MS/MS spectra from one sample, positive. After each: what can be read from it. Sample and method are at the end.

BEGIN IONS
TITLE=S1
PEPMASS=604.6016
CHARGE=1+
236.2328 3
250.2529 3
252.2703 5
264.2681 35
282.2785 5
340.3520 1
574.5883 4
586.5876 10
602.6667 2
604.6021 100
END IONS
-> The ion is C40H78NO2+. Likely class: Sphingolipids. Retention time: 506 s.
Peaks: 250.2529 C17H32N+; 252.2703 C17H34N+; 264.2681 C18H34N+; 282.2785 C18H36NO+; 604.6021 C40H78NO2+ precursor

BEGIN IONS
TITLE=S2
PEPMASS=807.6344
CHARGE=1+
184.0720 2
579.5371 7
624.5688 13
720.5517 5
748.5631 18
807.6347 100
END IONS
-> [M+Na]+ of SM 40:2;O2, C45H89N2O6P. Retention time: 436 s.
Peaks: 748.5631 C42H80NNaO6P+; 807.6347 C45H89N2NaO6P+ precursor

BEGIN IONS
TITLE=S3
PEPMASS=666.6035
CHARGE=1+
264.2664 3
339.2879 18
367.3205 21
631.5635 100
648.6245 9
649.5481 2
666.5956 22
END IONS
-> Fragments are those of a diacylglycerol. Mass fits DG 18:1_20:1, C41H76O5, as [M+NH4]+. Retention time: 511 s.
Peaks: 339.2879 C21H39O3+; 367.3205 C23H43O3+; 631.5635 C41H75O4+

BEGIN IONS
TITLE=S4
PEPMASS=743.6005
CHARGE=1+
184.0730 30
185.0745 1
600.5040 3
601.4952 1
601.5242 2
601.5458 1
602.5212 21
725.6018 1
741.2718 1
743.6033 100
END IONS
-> Ion C42H84N2O6P+, likely [M+H]+ of C42H83N2O6P; structure open. Retention time: 382 s.
Peaks: 184.0730 C5H15NO4P+; 743.6033 C42H84N2O6P+ precursor

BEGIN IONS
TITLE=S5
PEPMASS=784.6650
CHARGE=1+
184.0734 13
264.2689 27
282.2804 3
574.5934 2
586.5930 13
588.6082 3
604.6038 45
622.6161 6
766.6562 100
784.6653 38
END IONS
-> Ion C46H90NO8+, likely [M+H]+ of C46H89NO8; structure open. Retention time: 470 s.
Peaks: 184.0734 C9H12O4+•; 264.2689 C18H34N+; 586.5930 C40H76NO+; 604.6038 C40H78NO2+; 622.6161 C40H80NO3+; 766.6562 C46H88NO7+; 784.6653 C46H90NO8+ precursor

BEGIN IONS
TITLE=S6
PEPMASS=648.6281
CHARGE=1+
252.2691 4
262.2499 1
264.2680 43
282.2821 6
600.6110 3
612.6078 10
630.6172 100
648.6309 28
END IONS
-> Head-group and chain ions give ceramide: Cer 18:1;O2/24:1, C42H81NO3, [M+H]+. Retention time: 507 s.
Peaks: 264.2680 C18H34N+; 612.6078 C42H78NO+; 630.6172 C42H80NO2+; 648.6309 C42H82NO3+ precursor

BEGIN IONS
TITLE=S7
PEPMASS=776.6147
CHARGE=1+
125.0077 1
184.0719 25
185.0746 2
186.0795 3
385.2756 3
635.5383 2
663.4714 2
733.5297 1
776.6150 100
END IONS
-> Fragments are those of a phosphatidylcholine. Mass fits PC 35:0, C43H86NO8P, as [M+H]+. Sum composition; the individual chains are not resolved. Retention time: 455 s.
Peaks: 385.2756 C25H37O3+; 635.5383 C36H76O6P+; 776.6150 C43H87NO8P+ precursor

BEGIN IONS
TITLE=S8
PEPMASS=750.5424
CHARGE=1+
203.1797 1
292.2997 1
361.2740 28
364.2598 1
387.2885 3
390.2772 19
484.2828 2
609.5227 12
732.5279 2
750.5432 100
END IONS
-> Ion C43H77NO7P+, likely [M+H]+ of C43H76NO7P; structure open. Likely class: Glycerophospholipids. Retention time: 408 s.
Peaks: 203.1797 C15H23+; 292.2997 C20H38N+; 361.2740 C23H37O3+; 364.2598 C18H39NO4P+; 387.2885 C25H39O3+; 484.2828 C25H43NO6P+; 750.5432 C43H77NO7P+ precursor

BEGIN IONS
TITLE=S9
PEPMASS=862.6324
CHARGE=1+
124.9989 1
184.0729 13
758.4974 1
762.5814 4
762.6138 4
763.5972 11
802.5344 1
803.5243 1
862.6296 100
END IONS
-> Fragments are those of a phosphatidylcholine. Mass fits PC 42:6, C50H88NO8P, as [M+H]+. Retention time: 433 s.
Peaks: 184.0729 C5H15NO4P+; 762.5814 C45H81NO6P+; 862.6296 C50H89NO8P+ precursor

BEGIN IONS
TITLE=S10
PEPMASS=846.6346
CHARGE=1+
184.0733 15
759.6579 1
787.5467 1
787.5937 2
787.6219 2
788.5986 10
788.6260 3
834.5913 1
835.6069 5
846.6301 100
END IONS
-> Level 3: PC O-42:7 | C50H88NO7P | [M+H]+. Retention time: 428 s.
Peaks: 184.0733 C5H15NO4P+; 787.5937 C47H82NO6P+•; 787.6219 C48H86NO5P+•; 788.5986 C47H83NO6P+; 846.6301 C50H89NO7P+ precursor

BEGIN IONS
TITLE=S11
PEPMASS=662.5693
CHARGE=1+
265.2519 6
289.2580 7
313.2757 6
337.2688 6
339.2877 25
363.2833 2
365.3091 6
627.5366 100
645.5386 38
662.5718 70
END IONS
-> Ion C41H76NO5+, likely [M+NH4]+ of C41H72O5; structure open. Retention time: 473 s.
Peaks: 265.2519 C18H33O+; 313.2757 C19H37O3+; 339.2877 C21H39O3+; 627.5366 C41H71O4+; 662.5718 C41H76NO5+ precursor

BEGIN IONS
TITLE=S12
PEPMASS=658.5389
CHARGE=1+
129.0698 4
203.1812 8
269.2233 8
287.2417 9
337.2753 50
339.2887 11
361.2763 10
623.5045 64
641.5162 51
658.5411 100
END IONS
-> Lipid: DG 18:2_20:4 (C41H68O5, [M+NH4]+). Retention time: 435 s.
Peaks: 129.0698 C10H9+; 337.2753 C21H37O3+; 339.2887 C21H39O3+; 623.5045 C41H67O4+; 641.5162 C41H69O5+; 658.5411 C41H72NO5+ precursor

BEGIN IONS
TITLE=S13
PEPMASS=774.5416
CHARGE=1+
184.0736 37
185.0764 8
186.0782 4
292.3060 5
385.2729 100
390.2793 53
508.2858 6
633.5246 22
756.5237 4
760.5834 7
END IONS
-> The ion is C45H77NO7P+. Likely class: Glycerophospholipids. Retention time: 402 s.
Peaks: 184.0736 C5H15NO4P+; 508.2858 C27H43NO6P+; 633.5246 C43H69O3+

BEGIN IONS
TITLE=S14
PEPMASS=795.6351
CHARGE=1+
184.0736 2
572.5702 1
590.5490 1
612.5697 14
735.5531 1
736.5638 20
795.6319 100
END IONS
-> Ion C44H89N2NaO6P+, likely [M+Na]+ of C44H89N2O6P; structure open. Retention time: 453 s.
Peaks: 736.5638 C41H80NNaO6P+; 795.6319 C44H89N2NaO6P+ precursor

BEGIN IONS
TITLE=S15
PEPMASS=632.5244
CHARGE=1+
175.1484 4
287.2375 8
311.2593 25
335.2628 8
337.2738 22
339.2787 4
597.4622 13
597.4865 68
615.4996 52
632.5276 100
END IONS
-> Ion C39H70NO5+, likely [M+NH4]+ of C39H66O5; structure open. Likely class: Glycerolipids. Retention time: 422 s.
Peaks: 175.1484 C13H19+; 287.2375 C20H31O+; 311.2593 C19H35O3+; 335.2628 C24H33N+•; 337.2738 C21H37O3+; 597.4865 C39H65O4+; 615.4996 C39H67O5+; 632.5276 C39H70NO5+ precursor

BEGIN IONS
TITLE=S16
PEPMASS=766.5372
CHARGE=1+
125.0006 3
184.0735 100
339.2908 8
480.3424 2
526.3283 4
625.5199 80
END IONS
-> The ion is C43H77NO8P+. Likely class: Glycerophospholipids. Retention time: 389 s.
Peaks: 184.0735 C5H15NO4P+; 339.2908 C21H39O3+; 625.5199 C41H69O4+

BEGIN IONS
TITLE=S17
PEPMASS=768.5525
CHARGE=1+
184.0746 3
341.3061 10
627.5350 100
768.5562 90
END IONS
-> The ion is C43H79NO8P+. Likely class: Glycerophospholipids. Retention time: 420 s.
Peaks: 341.3061 C21H41O3+; 627.5350 C41H71O4+; 768.5562 C43H79NO8P+ precursor

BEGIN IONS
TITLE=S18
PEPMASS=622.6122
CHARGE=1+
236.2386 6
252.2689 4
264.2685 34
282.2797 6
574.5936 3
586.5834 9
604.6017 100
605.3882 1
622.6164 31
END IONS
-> Lipid: Cer 18:1;O2/22:0 (C40H79NO3, [M+H]+). Double-bond positions are not determined. Retention time: 507 s.
Peaks: 236.2386 C16H30N+; 264.2685 C18H34N+; 282.2797 C18H36NO+; 604.6017 C40H78NO2+; 622.6164 C40H80NO3+ precursor

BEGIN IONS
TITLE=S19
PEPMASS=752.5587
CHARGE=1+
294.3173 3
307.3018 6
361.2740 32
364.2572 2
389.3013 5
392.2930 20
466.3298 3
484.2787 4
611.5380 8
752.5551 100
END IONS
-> [M+H]+ of PE O-38:5, C43H78NO7P. Retention time: 430 s.
Peaks: 294.3173 C20H40N+; 307.3018 C21H39O+; 361.2740 C23H37O3+; 466.3298 C23H49NO6P+; 611.5380 C41H71O3+; 752.5551 C43H79NO7P+ precursor

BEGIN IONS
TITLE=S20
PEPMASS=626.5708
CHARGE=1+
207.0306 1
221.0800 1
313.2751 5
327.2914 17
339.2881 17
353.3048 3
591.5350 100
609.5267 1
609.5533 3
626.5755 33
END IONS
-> Ion C38H76NO5+, likely [M+NH4]+ of C38H72O5; structure open. Likely class: Glycerolipids. Retention time: 490 s.
Peaks: 313.2751 C19H37O3+; 327.2914 C20H39O3+; 339.2881 C21H39O3+; 591.5350 C38H71O4+; 626.5755 C38H76NO5+ precursor

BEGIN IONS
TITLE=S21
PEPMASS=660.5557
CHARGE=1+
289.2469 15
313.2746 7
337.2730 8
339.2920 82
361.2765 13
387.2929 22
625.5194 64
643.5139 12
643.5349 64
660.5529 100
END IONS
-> The ion is C41H74NO5+. Likely class: Glycerolipids. Retention time: 452 s.
Peaks: 313.2746 C19H37O3+; 337.2730 C21H37O3+; 625.5194 C41H69O4+; 643.5349 C41H71O5+; 660.5529 C41H74NO5+ precursor

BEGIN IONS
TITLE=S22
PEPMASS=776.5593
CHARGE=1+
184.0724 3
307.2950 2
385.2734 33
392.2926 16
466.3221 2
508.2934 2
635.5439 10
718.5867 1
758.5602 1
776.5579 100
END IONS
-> The ion is C45H79NO7P+. Retention time: 431 s.
Peaks: 184.0724 C5H15NO4P+; 392.2926 C20H43NO4P+; 635.5439 C43H71O3+; 776.5579 C45H79NO7P+ precursor

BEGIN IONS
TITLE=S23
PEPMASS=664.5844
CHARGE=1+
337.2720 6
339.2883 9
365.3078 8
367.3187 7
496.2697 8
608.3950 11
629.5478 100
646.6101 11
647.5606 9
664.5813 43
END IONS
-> Ion C41H78NO5+, likely [M+NH4]+ of C41H74O5; structure open. Likely class: Glycerolipids. Retention time: 492 s.
Peaks: 339.2883 C21H39O3+; 629.5478 C41H73O4+; 647.5606 C41H75O5+; 664.5813 C41H78NO5+ precursor

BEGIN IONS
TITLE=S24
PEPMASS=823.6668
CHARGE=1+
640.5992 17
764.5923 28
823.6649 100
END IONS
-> [M+Na]+ of SM 41:1;O2, C46H93N2O6P. Retention time: 485 s.
Peaks: 764.5923 C43H84NNaO6P+; 823.6649 C46H93N2NaO6P+ precursor

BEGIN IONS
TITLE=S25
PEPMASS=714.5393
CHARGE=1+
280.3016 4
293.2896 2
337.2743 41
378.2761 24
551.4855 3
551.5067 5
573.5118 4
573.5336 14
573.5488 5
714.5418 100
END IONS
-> The ion is C40H77NO7P+. Likely class: Glycerophospholipids. Retention time: 419 s.
Peaks: 280.3016 C19H38N+; 337.2743 C21H37O3+; 378.2761 C19H41NO4P+; 551.4855 C38H63O2+; 714.5418 C40H77NO7P+ precursor

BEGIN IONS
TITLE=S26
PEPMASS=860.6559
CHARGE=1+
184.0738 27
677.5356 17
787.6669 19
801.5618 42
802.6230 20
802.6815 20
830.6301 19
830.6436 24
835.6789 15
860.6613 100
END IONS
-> Level 4: C51H91NO7P+. Retention time: 469 s.
Peaks: 184.0738 C5H15NO4P+; 802.6230 C49H87O6P+•; 830.6436 C50H89NO6P+; 860.6613 C51H91NO7P+ precursor

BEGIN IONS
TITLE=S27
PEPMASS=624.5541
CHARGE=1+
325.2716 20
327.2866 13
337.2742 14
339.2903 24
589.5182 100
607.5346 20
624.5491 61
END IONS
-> [M+NH4]+ of DG 35:2, C38H70O5 (rule-based lipid annotation). Retention time: 468 s.
Peaks: 337.2742 C21H37O3+; 339.2903 C21H39O3+; 589.5182 C38H69O4+; 607.5346 C38H71O5+

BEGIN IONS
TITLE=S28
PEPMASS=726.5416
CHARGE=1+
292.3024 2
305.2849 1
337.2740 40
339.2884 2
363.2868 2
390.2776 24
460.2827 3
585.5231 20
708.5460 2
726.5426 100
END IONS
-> [M+H]+ of PE O-36:4, C41H76NO7P. Retention time: 410 s.
Peaks: 337.2740 C21H37O3+; 460.2827 C23H43NO6P+; 585.5231 C39H69O3+; 726.5426 C41H77NO7P+ precursor

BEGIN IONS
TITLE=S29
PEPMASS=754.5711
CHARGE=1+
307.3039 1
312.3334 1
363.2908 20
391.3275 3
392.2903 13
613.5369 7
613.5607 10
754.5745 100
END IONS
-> The ion is C43H81NO7P+. Likely class: Glycerophospholipids. Retention time: 453 s.
Peaks: 363.2908 C23H39O3+; 392.2903 C24H40O4+•; 754.5745 C43H81NO7P+ precursor

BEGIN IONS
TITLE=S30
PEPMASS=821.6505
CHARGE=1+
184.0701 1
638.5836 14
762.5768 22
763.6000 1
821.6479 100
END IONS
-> Ion C46H91N2NaO6P+, likely [M+Na]+ of C46H91N2O6P; structure open. Likely class: Sphingolipids. Retention time: 453 s.
Peaks: 762.5768 C43H82NNaO6P+; 763.6000 C44H85NaO6P+; 821.6479 C46H91N2NaO6P+ precursor

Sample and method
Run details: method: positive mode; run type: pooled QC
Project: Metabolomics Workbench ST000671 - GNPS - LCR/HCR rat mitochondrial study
